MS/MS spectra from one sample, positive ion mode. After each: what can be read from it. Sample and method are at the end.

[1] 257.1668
83.0850 : 2.4 C6H11+ (loss of C7H14N2OS), 93.0113 : 16.7, 175.0890 : 20.8 C7H15N2OS+ (loss of C6H10), 257.1668 : 100.0 C13H25N2OS+ (precursor)
Interpretation: C13H25N2OS+; most likely C13H24N2OS as [M+H]+. No structure assigned. RT = 417 s

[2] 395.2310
174.1268 : 12.1 C12H16N+, 186.1267 : 3.7, 377.2206 : 100.0 C24H29N2O2+ (loss of H2O), 395.2294 : 5.5 C24H31N2O3+ (precursor)
Interpretation: The ion is C24H31N2O3+. RT = 419 s

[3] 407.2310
275.1523 : 2.8, 291.1176 : 2.7, 291.1476 : 49.2 C19H19N2O+ (loss of C6H12O2), 306.1472 : 2.4, 319.1428 : 17.1 C20H19N2O2+ (loss of C5H12O), 321.1225 : 2.3
347.2098 : 13.4 C23H27N2O+ (loss of C2H4O2), 351.1689 : 100.0 C21H23N2O3+ (loss of C4H8), 375.2054 : 2.6, 407.2324 : 49.4 C25H31N2O3+ (precursor)
Interpretation: C25H31N2O3+; most likely C25H30N2O3 as [M+H]+. No structure assigned. RT = 446 s

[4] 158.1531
97.0073 : 0.7, 102.0909 : 33.0 C5H12NO+ (loss of C4H8), 106.9913 : 2.1, 116.1062 : 0.7, 125.0022 : 3.8, 158.1533 : 100.0 C9H20NO+ (precursor)
Interpretation: C9H20NO+; most likely C9H19NO as [M+H]+. No structure assigned. RT = 488 s

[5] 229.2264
130.1585 : 100.0 C8H20N+ (loss of C5H9NO), 156.1378 : 10.5 C9H18NO+ (loss of C4H11N), 229.2265 : 23.6 C13H29N2O+ (precursor)
Interpretation: C13H29N2O+; most likely C13H28N2O as [M+H]+. No structure assigned. RT = 596 s.
Structure candidates for C13H28N2O [M+H]+, most likely first: 1,1,3-tributylurea, CCCCNC(=O)N(CCCC)CCCC 14% | not listed 86%

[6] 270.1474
105.0694 : 100.0 C8H9+ (loss of C9H11NO2), 166.0856 : 59.0 C9H12NO2+ (loss of C8H8), 192.1011 : 8.3 C11H14NO2+ (loss of C6H6), 252.2022 : 4.5, 270.1468 : 3.0 C17H20NO2+ (precursor)
Interpretation: C17H20NO2+; most likely C17H19NO2 as [M+H]+. No structure assigned. RT = 601 s

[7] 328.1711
81.0695 : 6.5 C6H9+, 83.0853 : 4.9 C6H11+, 95.0850 : 6.8 C7H11+, 97.0644 : 2.5, 97.1007 : 3.0, 109.1006 : 4.4 C8H13+
121.1005 : 3.6, 124.0210 : 31.2 C6H6NS+, 126.0366 : 3.1, 135.1160 : 6.0 C10H15+ (loss of C10H11NOS), 206.0988 : 100.0 C12H16NS+ (loss of C8H10O), 228.0825 : 2.8
275.2357 : 5.6, 293.2459 : 16.6, 310.3094 : 4.5, 311.2583 : 4.6, 328.1701 : 8.0 C20H26NOS+ (precursor)
Interpretation: Formula only (level 4): C20H25NOS, [M+H]+. RT = 642 s

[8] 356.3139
81.0696 : 37.3 C6H9+, 83.0852 : 30.6 C6H11+, 95.0852 : 70.6 C7H11+, 97.0644 : 13.2 C6H9O+, 97.1005 : 24.0 C7H13+, 100.0750 : 47.0
107.0849 : 13.3 C8H11+, 109.1006 : 62.3 C8H13+, 111.1164 : 13.2 C8H15+, 121.1004 : 26.8 C9H13+, 127.1113 : 55.9 C8H15O+, 133.1007 : 8.3 C10H13+
135.0252 : 13.1, 135.1161 : 34.2 C10H15+, 147.1165 : 9.1 C11H15+, 156.1376 : 28.0 C9H18NO+, 175.1469 : 36.6 C13H19+ (loss of C8H23NO3), 177.1628 : 13.0 C13H21+ (loss of C8H21NO3)
190.1251 : 8.7, 193.1574 : 35.5 C13H21O+ (loss of C8H21NO2), 195.1737 : 13.2 C13H23O+ (loss of C8H19NO2), 211.1686 : 13.1 C13H23O2+ (loss of C8H19NO), 212.1998 : 100.0 C13H26NO+ (loss of C8H16O2), 228.1942 : 88.2 C13H26NO2+ (loss of C8H16O)
283.2802 : 11.2, 303.2666 : 35.9 C21H35O+ (loss of 2 H2O + NH3), 321.2767 : 89.7 C21H37O2+ (loss of H2O + NH3), 339.2870 : 42.3 C21H39O3+ (loss of NH3)
Interpretation: The ion is C21H42NO3+. RT = 661 s

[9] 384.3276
79.0541 : 10.4 C6H7+, 81.0697 : 79.6 C6H9+, 83.0853 : 51.7 C6H11+, 93.0695 : 16.5 C7H9+, 95.0852 : 96.9 C7H11+, 97.0643 : 10.3 C6H9O+
97.1008 : 45.0 C7H13+, 105.0695 : 12.0 C8H9+, 107.0850 : 17.8 C8H11+, 109.1008 : 61.2 C8H13+, 111.1165 : 15.7 C8H15+, 114.0910 : 13.4 C6H12NO+
119.0851 : 14.1 C9H11+, 121.1007 : 30.9 C9H13+, 123.1162 : 30.6 C9H15+, 128.1064 : 10.2 C7H14NO+, 133.1006 : 21.2 C10H13+, 135.1163 : 24.5 C10H15+
137.1319 : 12.2 C10H17+, 147.1163 : 16.1 C11H15+, 149.1318 : 14.8 C11H17+, 161.1318 : 17.2 C12H17+, 175.1475 : 12.9 C13H19+, 301.2874 : 44.4 C22H37+ (loss of CH9NOS)
319.2980 : 100.0 C22H39O+ (loss of CH7NS), 336.3247 : 49.8 C22H42NO+ (loss of CH4S), 367.3015 : 18.0 C23H43OS+ (loss of NH3), 384.3266 : 29.2 C23H46NOS+ (precursor)
Interpretation: C23H46NOS+; most likely C23H45NOS as [M+H]+. No structure assigned. RT = 672 s

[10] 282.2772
81.0697 : 26.8 C6H9+, 83.0853 : 43.7 C6H11+ (loss of C12H25NO), 91.9131 : 4.7, 95.0851 : 20.3 C7H11+ (loss of C11H25NO), 97.0643 : 9.7 C6H9O+ (loss of C12H27N), 97.1007 : 36.7 C7H13+ (loss of C11H23NO)
99.8632 : 4.6, 100.0751 : 12.3 C5H10NO+ (loss of C13H26), 107.0848 : 12.3 C8H11+ (loss of C10H25NO), 109.1011 : 7.9 C8H13+ (loss of C10H23NO), 111.0801 : 10.7 C7H11O+ (loss of C11H25N), 111.1164 : 24.5 C8H15+ (loss of C10H21NO)
114.0909 : 11.4 C6H12NO+ (loss of C12H24), 121.1003 : 18.8 C9H13+ (loss of C9H23NO), 123.1163 : 7.7 C9H15+ (loss of C9H21NO), 128.1066 : 6.8 C7H14NO+ (loss of C11H22), 135.1159 : 21.4 C10H15+ (loss of C8H21NO), 148.9769 : 6.1
149.1319 : 10.0 C11H17+ (loss of C7H19NO), 163.1474 : 7.4, 247.2405 : 29.5 C18H31+ (loss of H2O + NH3), 265.2515 : 30.8 C18H33O+ (loss of NH3), 267.3252 : 5.3, 282.2772 : 100.0 C18H36NO+ (precursor)
Interpretation: The ion is C18H36NO+. May be an in-source fragment. RT = 673 s

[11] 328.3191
81.0695 : 11.0 C6H9+, 83.0853 : 3.1 C6H11+, 85.1008 : 12.9 C6H13+, 95.0852 : 17.2 C7H11+, 97.1008 : 6.6 C7H13+, 109.1006 : 8.1 C8H13+
111.1163 : 5.8 C8H15+, 123.1162 : 2.3, 264.8699 : 2.1, 296.2925 : 2.3, 310.3079 : 25.0, 311.2925 : 64.7 C20H39O2+ (loss of NH3)
328.3193 : 100.0 C20H42NO2+ (precursor)
Interpretation: The ion is C20H42NO2+. RT = 686 s

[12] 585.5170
81.0696 : 3.4, 83.0852 : 8.2 C6H11+, 95.0850 : 9.5 C7H11+, 97.1007 : 4.1 C7H13+, 109.1006 : 10.1 C8H13+, 175.1476 : 11.9 C13H19+
193.1576 : 8.0 C13H21O+, 211.1686 : 3.7, 228.1949 : 38.8 C13H26NO2+, 229.1798 : 2.1, 313.2716 : 100.0 C19H37O3+, 522.4436 : 2.2
Interpretation: Formula only (level 4): ion C34H69N2O5+; adduct uncertain. RT = 762 s

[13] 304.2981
80.0494 : 21.6 C5H6N+, 85.1010 : 0.5, 90.9763 : 19.1, 304.2983 : 100.0 C21H38N+ (precursor)
Interpretation: Cetylpyridinium, CCCCCCCCCCCCCCCC[n+]1ccccc1 or a close isomer (C21H38N, [M]+). RT = 784 s.
Structure candidates for C21H38N [M]+, most likely first: Cetylpyridinium, CCCCCCCCCCCCCCCC[n+]1ccccc1 93% | not listed 7%

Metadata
Source given for the study: environmental samples
MS platform: Q Exactive
Preparation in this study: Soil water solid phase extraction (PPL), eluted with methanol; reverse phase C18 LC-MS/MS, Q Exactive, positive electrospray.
This injection: extract: solid phase extraction (PPL), methanol; setting: Amazon rain-forest soil; material: soil dissolved organic matter; method: C18 reverse phase, positive mode, Q Exactive
Study: Soil DOM
Keywords: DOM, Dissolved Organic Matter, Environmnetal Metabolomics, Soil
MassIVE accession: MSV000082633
